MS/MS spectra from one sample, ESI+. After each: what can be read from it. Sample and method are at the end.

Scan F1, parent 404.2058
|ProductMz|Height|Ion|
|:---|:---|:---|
|93.0703|4|C7H9+|
|105.0697|48|C8H9+|
|121.0646|37|C8H9O+|
|129.0549|6|C6H9O3+|
|147.0647|8|C6H11O4+|
|267.1229|23|C14H19O5+|
|281.1007|5|C14H17O6+|
|369.1693|4|C22H25O5+ (H2O + NH3 lost)|
|387.1808|100|C22H27O6+ (NH3 lost)|
|404.2074|34|C22H30NO6+ precursor|
What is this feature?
Likely formula C22H26O6 ([M+NH4]+, ion C22H30NO6+). RT = 29 s.
Chance of each structure for C22H26O6 [M+NH4]+: 0.47 Cc1ccc(C2OC3COC(c4ccc(C)cc4)OC3C(C(O)CO)O2)cc1; 0.06 Cc1cccc(C2OC3COC(c4cccc(C)c4)OC3C(C(O)CO)O2)c1; 0.05 Cc1ccccc1C1OC2COC(c3ccccc3C)OC2C(C(O)CO)O1; 0.04 Cc1ccc(C2OCC(C3OC(c4ccc(C)cc4)OC3C(O)CO)O2)cc1; 0.38 other

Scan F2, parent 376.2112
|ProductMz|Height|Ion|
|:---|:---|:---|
|107.0501|2||
|112.8973|2||
|135.0802|21|C9H11O+|
|161.0969|5|C11H13O+|
|173.0947|3|C12H13O+|
|191.1056|44|C12H15O2+ from *C(C)(C)c1ccc(OCC2CO2)cc1|
|209.1174|52|C12H17O3+ from *C(C)(C)c1ccc(OCC(O)CO)cc1|
|278.0918|2||
|341.1764|2|C21H25O4+ (H2O + NH3 lost)|
|376.2106|100|C21H30NO5+ precursor|
Identity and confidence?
Level 2: Bisphenol A (2,3-dihydroxypropyl) glycidyl ether | C21H26O5 | [M+NH4]+ | CC(C)(c1ccc(OCC(O)CO)cc1)c1ccc(OCC2CO2)cc1. RT = 31 s

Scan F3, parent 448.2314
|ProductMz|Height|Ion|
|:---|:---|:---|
|129.0536|2||
|133.0639|76|C9H9O+|
|135.0782|2||
|151.0738|4||
|279.1229|21|C15H19O5+|
|297.1333|100|C15H21O6+|
|413.1957|4|C24H29O6+ (H2O + NH3 lost)|
|431.2063|53|C24H31O7+ (NH3 lost)|
|448.2350|18|C24H34NO7+ precursor|
Which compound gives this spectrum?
Likely formula C24H30O7 ([M+NH4]+, ion C24H34NO7+). RT = 34 s

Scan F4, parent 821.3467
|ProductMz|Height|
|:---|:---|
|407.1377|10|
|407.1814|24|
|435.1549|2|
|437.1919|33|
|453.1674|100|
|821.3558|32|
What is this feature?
Not annotated. RT = 50 s

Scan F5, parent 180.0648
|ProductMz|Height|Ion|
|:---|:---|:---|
|51.0252|3||
|77.0386|43|C6H5+|
|105.0323|100|C7H5O+ (C2H5NO2 lost)|
|180.0623|30||
Annotation?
Composition C9H10NO3+; not identified further. Class: Benzene and substituted derivatives. RT = 22 s

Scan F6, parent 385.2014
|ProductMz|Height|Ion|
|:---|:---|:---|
|105.0700|3||
|133.0644|100|C9H9O+|
|235.1313|4||
|251.1277|62|C14H19O4+|
|367.1917|5|C23H27O4+ (H2O lost)|
|385.2018|18|C23H29O5+ precursor|
What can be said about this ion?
Composition C23H29O5+; not identified further. RT = 59 s

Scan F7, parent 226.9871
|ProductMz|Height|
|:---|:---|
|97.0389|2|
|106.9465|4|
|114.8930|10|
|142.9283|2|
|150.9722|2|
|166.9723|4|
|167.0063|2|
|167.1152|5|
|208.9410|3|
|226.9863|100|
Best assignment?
No annotation. RT = 25 s

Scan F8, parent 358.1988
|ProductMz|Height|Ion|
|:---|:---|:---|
|135.0800|10|C9H11O+|
|161.0956|11|C11H13O+|
|191.1062|65|C12H15O2+ from *C(C)(C)c1ccc(OCC2CO2)cc1|
|256.9659|2||
|341.0942|4||
|358.2022|100|C21H28NO4+ precursor|
Best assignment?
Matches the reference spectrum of Bisphenol A diglycidyl ether. Formula C21H24O4, ion [M+NH4]+, structure CC(C)(c1ccc(OCC2CO2)cc1)c1ccc(OCC2CO2)cc1. RT = 40 s

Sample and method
Organism or sample type: Mus musculus
Run details: material: plasma; time: 24 weeks of age; strain: C57BL/6; treatment: high-fat diet
Data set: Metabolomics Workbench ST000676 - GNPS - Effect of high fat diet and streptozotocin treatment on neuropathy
Tags: Metabolomics Workbench, ST000676, MS analysis
